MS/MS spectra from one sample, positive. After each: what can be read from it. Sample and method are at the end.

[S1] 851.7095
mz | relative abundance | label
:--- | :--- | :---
851.711 | 100 | C53H96NaO6+ precursor
81.071 | 17 | C6H9+
95.086 | 16 | C7H11+
67.055 | 13 | C5H7+
83.086 | 8 | C6H11+
69.071 | 8 | C5H9+
109.102 | 7 | C8H13+
97.102 | 6 | C7H13+
549.488 | 6 | 
71.086 | 5 | C5H11+
184.074 | 5 | 
121.102 | 4 | C9H13+
123.117 | 4 | C9H15+
107.086 | 4 | C8H11+
93.071 | 4 | C7H9+
85.102 | 4 | C6H13+
59.061 | 4 | 
74.097 | 4 | 
135.117 | 3 | C10H15+
547.471 | 3 | C33H64NaO4+
79.055 | 3 | C6H7+
575.506 | 3 | 
Assignment: Likely formula C53H96O6 ([M+Na]+, ion C53H96NaO6+). Class: Glycerolipids. RT 968 s.

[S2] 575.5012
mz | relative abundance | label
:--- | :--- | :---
575.504 | 100 | C37H67O4+ precursor
81.071 | 44 | C6H9+
95.086 | 42 | C7H11+
67.055 | 34 | C5H7+
109.102 | 18 | C8H13+
71.086 | 18 | C5H11+
57.071 | 17 | C4H9+
69.071 | 15 | C5H9+
83.086 | 15 | C6H11+
93.071 | 13 | C7H9+
97.102 | 10 | C7H13+
121.102 | 9 | C9H13+
85.102 | 9 | C6H13+
79.055 | 9 | C6H7+
123.117 | 8 | C9H15+
107.086 | 7 | C8H11+
55.055 | 7 | C4H7+
135.117 | 6 | C10H15+
63.946 | 4 | 
91.055 | 4 | C7H7+
149.133 | 4 | C11H17+
137.133 | 3 | C10H17+
Assignment: Composition C37H67O4+; not identified further. Class: Glycerolipids. RT 971 s.

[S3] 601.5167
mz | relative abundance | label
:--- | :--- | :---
601.520 | 100 | C39H69O4+ precursor
81.071 | 50 | C6H9+
95.086 | 47 | C7H11+
67.055 | 41 | C5H7+
69.071 | 24 | C5H9+
83.086 | 20 | C6H11+
109.102 | 19 | C8H13+
93.071 | 16 | C7H9+
121.102 | 14 | C9H13+
79.055 | 13 | C6H7+
107.086 | 12 | C8H11+
97.102 | 10 | C7H13+
55.055 | 10 | C4H7+
123.117 | 10 | C9H15+
135.117 | 8 | C10H15+
149.133 | 5 | C11H17+
263.237 | 5 | 
91.055 | 5 | C7H7+
57.071 | 4 | C4H9+
119.086 | 4 | C9H11+
133.102 | 4 | C10H13+
137.133 | 3 | C10H17+
Assignment: Likely formula C39H70O5 ([M+H-H2O]+, ion C39H69O4+). Class: Glycerolipids. RT 971 s.

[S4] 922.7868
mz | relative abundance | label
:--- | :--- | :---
81.071 | 100 | C6H9+
575.505 | 100 | C37H67O4+
95.086 | 86 | C7H11+
67.055 | 73 | C5H7+
601.521 | 59 | C39H69O4+
91.055 | 54 | C7H7+
79.055 | 47 | C6H7+
93.071 | 42 | C7H9+
109.102 | 39 | C8H13+
105.071 | 37 | C8H9+
83.086 | 36 | C6H11+
603.536 | 35 | C39H71O4+
69.071 | 34 | C5H9+
119.086 | 30 | C9H11+
107.086 | 30 | C8H11+
625.521 | 28 | C41H69O4+
121.102 | 26 | C9H13+
71.086 | 26 | C5H11+
131.086 | 24 | C10H11+
133.102 | 24 | C10H13+
576.506 | 23 | 
623.507 | 21 | C41H67O4+
Assignment: Composition C59H104NO6+; not identified further. Class: Glycerolipids. RT 971 s.

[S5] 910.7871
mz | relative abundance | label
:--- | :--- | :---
81.071 | 100 | C6H9+
95.086 | 96 | C7H11+
67.055 | 78 | C5H7+
91.055 | 50 | C7H7+
109.102 | 49 | C8H13+
93.071 | 48 | C7H9+
79.055 | 45 | C6H7+
69.071 | 42 | C5H9+
105.070 | 37 | C8H9+
83.086 | 36 | C6H11+
589.521 | 33 | C38H69O4+
121.102 | 30 | C9H13+
119.086 | 29 | C9H11+
563.509 | 28 | C36H67O4+
131.086 | 28 | C10H11+
71.086 | 26 | C5H11+
613.520 | 23 | C40H69O4+
575.508 | 22 | C37H67O4+
135.117 | 21 | C10H15+
611.502 | 21 | 
107.086 | 21 | C8H11+
561.489 | 20 | C36H65O4+
Assignment: Level 3: TG 55:6 | C58H100O6 | [M+NH4]+. RT 972 s.

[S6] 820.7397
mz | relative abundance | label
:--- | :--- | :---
523.474 | 100 | C33H63O4+
547.474 | 94 | C35H63O4+
95.086 | 79 | C7H11+
575.505 | 79 | C37H67O4+
81.071 | 72 | C6H9+
71.086 | 53 | C5H11+
67.055 | 49 | C5H7+
57.071 | 46 | C4H9+
109.102 | 35 | C8H13+
85.102 | 32 | C6H13+
69.071 | 28 | C5H9+
83.086 | 26 | C6H11+
548.478 | 22 | 
97.102 | 21 | C7H13+
524.478 | 19 | 
123.117 | 17 | C9H15+
521.457 | 17 | C33H61O4+
576.508 | 16 | 
549.486 | 14 | 
91.931 | 13 | 
93.071 | 12 | C7H9+
121.101 | 11 | C9H13+
Assignment: [M+NH4]+ of TG 48:2, C51H94O6 (rule-based lipid annotation). RT 974 s.

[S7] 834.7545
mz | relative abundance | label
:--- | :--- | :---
95.086 | 100 | C7H11+
81.071 | 92 | C6H9+
537.489 | 74 | C34H65O4+
561.489 | 72 | C36H65O4+
575.505 | 69 | C37H67O4+
67.055 | 62 | C5H7+
535.474 | 61 | C34H63O4+
69.071 | 59 | C5H9+
109.102 | 50 | C8H13+
83.086 | 44 | C6H11+
71.086 | 43 | C5H11+
563.505 | 41 | C36H67O4+
97.102 | 32 | C7H13+
184.074 | 31 | 
85.102 | 30 | C6H13+
121.102 | 23 | C9H13+
123.117 | 22 | C9H15+
93.071 | 20 | C7H9+
135.117 | 19 | C10H15+
549.489 | 19 | C35H65O4+
562.492 | 19 | 
576.508 | 19 | 
Assignment: Formula only (level 4): ion C52H100NO6+; adduct uncertain. RT 977 s.

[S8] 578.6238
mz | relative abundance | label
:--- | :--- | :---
578.624 | 100 | C39H80NO+ precursor
57.071 | 12 | C4H9+
71.086 | 8 | C5H11+
95.086 | 7 | C7H11+
81.071 | 5 | C6H9+
69.071 | 4 | C5H9+
83.086 | 4 | C6H11+
85.102 | 4 | C6H13+
91.930 | 4 | 
109.102 | 3 | C8H13+
67.055 | 3 | C5H7+
97.102 | 3 | C7H13+
298.311 | 3 | C19H40NO+
270.279 | 2 | C17H36NO+
326.342 | 1 | C21H44NO+
354.372 | 1 | 
59.061 | 1 | 
93.071 | 1 | C7H9+
55.055 | 1 | C4H7+
96.090 | 1 | 
121.102 | 1 | C9H13+
107.086 | 1 | C8H11+
Assignment: Composition C39H80NO+; not identified further. RT 977 s.
Possible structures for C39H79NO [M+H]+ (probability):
- nonatriacontanamide, CCCCCCCCCCCCCCCCCCCCCCCCCCCCCCCCCCCCCCC(N)=O, p=30%
- something else, p=70%

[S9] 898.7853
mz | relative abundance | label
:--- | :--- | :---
601.520 | 100 | C39H69O4+
599.505 | 79 | C39H67O4+
81.071 | 75 | C6H9+
95.086 | 71 | C7H11+
67.055 | 62 | C5H7+
93.071 | 31 | C7H9+
109.102 | 30 | C8H13+
603.536 | 30 | C39H71O4+
83.086 | 29 | C6H11+
602.525 | 28 | 
69.071 | 28 | C5H9+
600.508 | 26 | 
121.102 | 24 | C9H13+
79.055 | 23 | C6H7+
107.086 | 21 | C8H11+
135.117 | 19 | C10H15+
97.102 | 17 | C7H13+
91.055 | 14 | C7H7+
123.117 | 13 | C9H15+
881.759 | 11 | C57H101O6+ loss of NH3
625.520 | 11 | C41H69O4+
133.102 | 10 | C10H13+
Assignment: Lipid: TG 54:5 (C57H100O6, [M+NH4]+). RT 978 s.

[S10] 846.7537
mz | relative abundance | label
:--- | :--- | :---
573.489 | 100 | C37H65O4+
95.086 | 74 | C7H11+
81.071 | 70 | C6H9+
551.505 | 63 | C35H67O4+
67.055 | 52 | C5H7+
109.102 | 43 | C8H13+
71.086 | 43 | C5H11+
549.489 | 42 | C35H65O4+
83.086 | 37 | C6H11+
93.071 | 36 | C7H9+
575.505 | 32 | C37H67O4+
69.071 | 31 | C5H9+
574.493 | 26 | 
85.102 | 25 | C6H13+
121.102 | 24 | C9H13+
59.061 | 23 | 
79.055 | 21 | C6H7+
97.102 | 21 | C7H13+
107.086 | 19 | C8H11+
547.475 | 18 | C35H63O4+
123.117 | 18 | C9H15+
135.117 | 17 | C10H15+
Assignment: [M+NH4]+ of TG 50:3, C53H96O6 (rule-based lipid annotation). RT 978 s.

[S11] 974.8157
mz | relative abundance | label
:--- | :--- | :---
91.055 | 100 | C7H7+
629.552 | 98 | C41H73O4+
95.086 | 93 | C7H11+
81.071 | 89 | C6H9+
93.071 | 72 | C7H9+
105.071 | 68 | C8H9+
79.055 | 66 | C6H7+
119.086 | 52 | C9H11+
653.554 | 52 | C43H73O4+
131.086 | 45 | C10H11+
109.102 | 44 | C8H13+
627.535 | 43 | C41H71O4+
107.086 | 42 | C8H11+
121.102 | 39 | C9H13+
69.071 | 36 | C5H9+
133.102 | 36 | C10H13+
117.070 | 35 | C9H9+
83.086 | 32 | C6H11+
145.101 | 30 | C11H13+
630.555 | 27 | 
71.086 | 26 | C5H11+
203.180 | 26 | C15H23+
Assignment: Composition C63H108NO6+; not identified further. Class: Glycerolipids. RT 980 s.

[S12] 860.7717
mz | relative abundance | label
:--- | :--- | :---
563.505 | 100 | C36H67O4+
95.086 | 82 | C7H11+
561.490 | 80 | C36H65O4+
81.071 | 78 | C6H9+
601.521 | 63 | C39H69O4+
67.055 | 60 | C5H7+
69.071 | 47 | C5H9+
109.102 | 38 | C8H13+
575.504 | 34 | C37H67O4+
83.086 | 33 | C6H11+
587.506 | 32 | C38H67O4+
71.086 | 25 | C5H11+
93.071 | 25 | C7H9+
121.102 | 22 | C9H13+
97.102 | 21 | C7H13+
85.102 | 19 | C6H13+
564.508 | 19 | 
123.117 | 18 | C9H15+
79.055 | 16 | C6H7+
107.086 | 15 | C8H11+
135.117 | 15 | C10H15+
602.527 | 14 | 
Assignment: [M+NH4]+ of TG 51:3, C54H98O6 (rule-based lipid annotation). RT 981 s.

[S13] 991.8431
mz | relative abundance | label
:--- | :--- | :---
88.113 | 100 | C5H14N+
84.912 | 18 | 
91.931 | 10 | 
82.946 | 2 | 
95.086 | 2 | 
865.720 | 2 | 
Assignment: Composition C63H111N2O6+; not identified further. Another ion of the same compound would help confirm this. RT 982 s.

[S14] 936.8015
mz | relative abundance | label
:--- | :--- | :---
591.536 | 100 | C38H71O4+
95.086 | 94 | C7H11+
81.071 | 89 | C6H9+
67.055 | 65 | C5H7+
589.520 | 63 | C38H69O4+
109.102 | 47 | C8H13+
91.055 | 45 | C7H7+
69.071 | 43 | C5H9+
93.071 | 42 | C7H9+
79.055 | 39 | C6H7+
83.086 | 38 | C6H11+
121.102 | 28 | C9H13+
592.542 | 27 | 
97.102 | 27 | C7H13+
71.086 | 27 | C5H11+
649.522 | 27 | C43H69O4+
637.518 | 26 | 
105.071 | 23 | C8H9+
131.086 | 23 | C10H11+
119.086 | 23 | C9H11+
107.086 | 23 | C8H11+
135.117 | 21 | C10H15+
Assignment: Composition C60H106NO6+; not identified further. Class: Glycerolipids. RT 983 s.

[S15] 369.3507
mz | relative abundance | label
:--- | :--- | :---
369.352 | 100 | C27H45+ precursor
161.133 | 41 | C12H17+
95.086 | 36 | C7H11+
147.117 | 35 | C11H15+
81.071 | 34 | C6H9+
109.102 | 31 | C8H13+
135.117 | 27 | C10H15+
149.133 | 17 | C11H17+
83.086 | 16 | C6H11+
175.149 | 15 | C13H19+
107.086 | 14 | C8H11+
121.102 | 14 | C9H13+
105.071 | 14 | C8H9+
133.102 | 13 | C10H13+
69.071 | 13 | C5H9+
123.117 | 13 | C9H15+
119.086 | 13 | C9H11+
93.071 | 13 | C7H9+
97.102 | 10 | C7H13+
67.055 | 10 | C5H7+
189.164 | 9 | C14H21+
71.086 | 9 | C5H11+
Assignment: Composition C27H45+; not identified further. Class: Steroids and steroid derivatives. Possibly formed in the source. RT 985 s.

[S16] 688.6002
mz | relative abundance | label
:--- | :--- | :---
369.352 | 100 | C27H45+
147.117 | 26 | C11H15+
161.133 | 23 | C12H17+
95.086 | 18 | C7H11+
370.356 | 17 | 
109.102 | 16 | C8H13+
135.117 | 15 | C10H15+
81.071 | 14 | C6H9+
175.148 | 11 | C13H19+
149.133 | 9 | C11H17+
121.102 | 8 | C9H13+
83.086 | 8 | C6H11+
133.102 | 8 | C10H13+
107.086 | 7 | C8H11+
97.102 | 7 | C7H13+
243.211 | 6 | C18H27+
105.071 | 6 | C8H9+
93.071 | 6 | C7H9+
123.117 | 6 | C9H15+
69.071 | 6 | C5H9+
215.180 | 6 | C16H23+
119.086 | 6 | C9H11+
Assignment: Level 3: CE 20:5 | C47H74O2 | [M+NH4]+. RT 985 s.

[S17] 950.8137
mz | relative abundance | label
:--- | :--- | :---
81.071 | 100 | C6H9+
95.086 | 96 | C7H11+
67.055 | 80 | C5H7+
603.536 | 59 | C39H71O4+
91.055 | 55 | C7H7+
93.071 | 54 | C7H9+
651.537 | 45 | C43H71O4+
109.102 | 44 | C8H13+
69.071 | 42 | C5H9+
83.086 | 40 | C6H11+
79.055 | 38 | C6H7+
121.102 | 36 | C9H13+
653.550 | 31 | C43H73O4+
131.086 | 31 | C10H11+
105.070 | 31 | C8H9+
133.102 | 27 | C10H13+
119.086 | 26 | C9H11+
107.086 | 25 | C8H11+
135.117 | 23 | C10H15+
933.795 | 23 | C61H105O6+ loss of NH3
97.102 | 22 | C7H13+
117.071 | 22 | C9H9+
Assignment: Lipid: TG 58:7 (C61H104O6, [M+NH4]+). RT 986 s.

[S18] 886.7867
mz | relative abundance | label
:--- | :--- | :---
589.520 | 100 | C38H69O4+
81.071 | 89 | C6H9+
95.086 | 77 | C7H11+
67.055 | 65 | C5H7+
599.505 | 61 | C39H67O4+
109.102 | 39 | C8H13+
93.071 | 30 | C7H9+
587.505 | 29 | C38H67O4+
69.071 | 28 | C5H9+
83.086 | 27 | C6H11+
590.522 | 24 | 
121.102 | 23 | C9H13+
71.086 | 23 | C5H11+
79.055 | 22 | C6H7+
601.521 | 21 | C39H69O4+
123.117 | 20 | C9H15+
107.086 | 18 | C8H11+
600.507 | 18 | 
97.102 | 17 | C7H13+
135.117 | 16 | C10H15+
591.535 | 16 | C38H71O4+
263.237 | 13 | C18H31O+
Assignment: triacylglycerol; TG 53:4; C56H100O6; [M+NH4]+. RT 987 s.

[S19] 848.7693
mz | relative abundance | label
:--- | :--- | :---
549.489 | 100 | C35H65O4+
575.505 | 62 | C37H67O4+
95.086 | 44 | C7H11+
577.520 | 39 | C37H69O4+
81.071 | 39 | C6H9+
69.071 | 32 | C5H9+
83.086 | 31 | C6H11+
67.055 | 26 | C5H7+
109.102 | 23 | C8H13+
550.492 | 21 | 
603.536 | 20 | C39H71O4+
97.102 | 19 | C7H13+
71.086 | 19 | C5H11+
121.102 | 18 | C9H13+
576.509 | 14 | 
135.117 | 14 | C10H15+
123.117 | 12 | C9H15+
85.102 | 12 | C6H13+
578.522 | 11 | 
93.071 | 11 | C7H9+
107.086 | 9 | C8H11+
79.055 | 8 | C6H7+
Assignment: Level 3: TG 50:2 | C53H98O6 | [M+NH4]+. RT 987 s.

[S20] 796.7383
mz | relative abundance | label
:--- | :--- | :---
523.474 | 100 | C33H63O4+
551.505 | 45 | C35H67O4+
71.086 | 35 | C5H11+
95.086 | 33 | C7H11+
57.071 | 29 | C4H9+
524.477 | 23 | 
85.102 | 21 | C6H13+
81.071 | 20 | C6H9+
109.102 | 17 | C8H13+
83.086 | 13 | C6H11+
552.509 | 12 | 
67.055 | 10 | C5H7+
69.071 | 10 | C5H9+
97.102 | 9 | C7H13+
184.074 | 9 | 
123.117 | 8 | C9H15+
239.237 | 5 | C16H31O+
211.206 | 4 | C14H27O+
137.133 | 4 | 
111.118 | 4 | 
664.728 | 3 | 
665.741 | 3 | 
Assignment: Lipid: TG 46:0 (C49H94O6, [M+NH4]+). RT 987 s.

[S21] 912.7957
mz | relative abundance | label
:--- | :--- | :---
81.071 | 100 | C6H9+
95.086 | 93 | C7H11+
67.055 | 65 | C5H7+
109.102 | 49 | C8H13+
93.071 | 46 | C7H9+
69.071 | 42 | C5H9+
613.521 | 39 | C40H69O4+
83.086 | 39 | C6H11+
79.055 | 37 | C6H7+
91.055 | 34 | C7H7+
71.086 | 32 | C5H11+
615.539 | 31 | C40H71O4+
121.102 | 31 | C9H13+
107.086 | 29 | C8H11+
97.102 | 29 | C7H13+
591.538 | 29 | C38H71O4+
119.086 | 25 | C9H11+
105.070 | 25 | C8H9+
589.517 | 25 | 
625.518 | 23 | C41H69O4+
85.102 | 22 | C6H13+
264.270 | 22 | C18H34N+
Assignment: Composition C58H106NO6+; not identified further. Class: Glycerolipids. RT 990 s.

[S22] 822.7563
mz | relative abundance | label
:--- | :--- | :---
549.489 | 100 | C35H65O4+
523.474 | 70 | C33H63O4+
577.521 | 60 | C37H69O4+
95.086 | 54 | C7H11+
71.086 | 42 | C5H11+
81.071 | 38 | C6H9+
109.102 | 27 | C8H13+
69.071 | 26 | C5H9+
67.055 | 24 | C5H7+
85.102 | 24 | C6H13+
550.492 | 23 | 
551.506 | 22 | C35H67O4+
83.086 | 21 | C6H11+
97.102 | 19 | C7H13+
524.479 | 17 | 
578.525 | 17 | 
123.117 | 11 | C9H15+
91.931 | 9 | 
135.117 | 9 | C10H15+
93.071 | 8 | C7H9+
121.102 | 7 | C9H13+
111.117 | 7 | C8H15+
Assignment: Level 3: TG 48:1 | C51H96O6 | [M+NH4]+. Only the total of carbons and double bonds is known. RT 992 s.

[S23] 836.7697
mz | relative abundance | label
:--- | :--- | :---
563.505 | 100 | C36H67O4+
537.489 | 98 | C34H65O4+
95.086 | 71 | C7H11+
577.521 | 60 | C37H69O4+
81.071 | 54 | C6H9+
71.086 | 46 | C5H11+
69.071 | 46 | C5H9+
83.086 | 40 | C6H11+
109.102 | 37 | C8H13+
67.055 | 32 | C5H7+
85.102 | 30 | C6H13+
538.493 | 25 | 
97.102 | 24 | C7H13+
564.508 | 21 | 
59.061 | 19 | 
549.489 | 18 | C35H65O4+
123.117 | 17 | C9H15+
578.524 | 16 | 
111.118 | 13 | C8H15+
184.074 | 12 | 
121.102 | 11 | C9H13+
135.117 | 10 | C10H15+
Assignment: Level 3: TG 49:1 | C52H98O6 | [M+NH4]+. RT 996 s.

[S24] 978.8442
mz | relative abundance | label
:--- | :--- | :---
81.071 | 100 | C6H9+
95.086 | 93 | C7H11+
679.567 | 86 | C45H75O4+
93.071 | 59 | C7H9+
79.055 | 51 | C6H7+
601.520 | 49 | C39H69O4+
91.055 | 46 | C7H7+
109.102 | 46 | C8H13+
121.102 | 44 | C9H13+
69.071 | 44 | C5H9+
83.086 | 39 | C6H11+
681.584 | 37 | C45H77O4+
107.086 | 35 | C8H11+
135.117 | 34 | C10H15+
603.535 | 34 | C39H71O4+
961.825 | 33 | C63H109O6+ loss of NH3
105.071 | 33 | C8H9+
680.569 | 30 | 
131.086 | 28 | C10H11+
119.086 | 24 | C9H11+
133.102 | 22 | C10H13+
97.102 | 22 | C7H13+
Assignment: Composition C63H112NO6+; not identified further. Class: Glycerolipids. RT 997 s.

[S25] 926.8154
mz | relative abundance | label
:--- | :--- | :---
95.086 | 100 | C7H11+
81.071 | 99 | C6H9+
67.055 | 72 | C5H7+
627.537 | 68 | C41H71O4+
577.521 | 57 | C37H69O4+
93.071 | 47 | C7H9+
109.102 | 44 | C8H13+
83.086 | 43 | C6H11+
69.071 | 43 | C5H9+
653.550 | 43 | C43H73O4+
603.537 | 39 | C39H71O4+
91.055 | 38 | C7H7+
79.055 | 35 | C6H7+
121.102 | 33 | C9H13+
71.086 | 31 | C5H11+
629.551 | 31 | C41H73O4+
107.086 | 30 | C8H11+
315.268 | 28 | C22H35O+
105.071 | 24 | C8H9+
97.102 | 22 | C7H13+
909.792 | 22 | C59H105O6+ loss of NH3
85.102 | 22 | C6H13+
Assignment: Level 3: TG 56:5 | C59H104O6 | [M+NH4]+. RT 998 s.

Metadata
Species: Homo sapiens
Mass spectrometer: Q-Exactive
Study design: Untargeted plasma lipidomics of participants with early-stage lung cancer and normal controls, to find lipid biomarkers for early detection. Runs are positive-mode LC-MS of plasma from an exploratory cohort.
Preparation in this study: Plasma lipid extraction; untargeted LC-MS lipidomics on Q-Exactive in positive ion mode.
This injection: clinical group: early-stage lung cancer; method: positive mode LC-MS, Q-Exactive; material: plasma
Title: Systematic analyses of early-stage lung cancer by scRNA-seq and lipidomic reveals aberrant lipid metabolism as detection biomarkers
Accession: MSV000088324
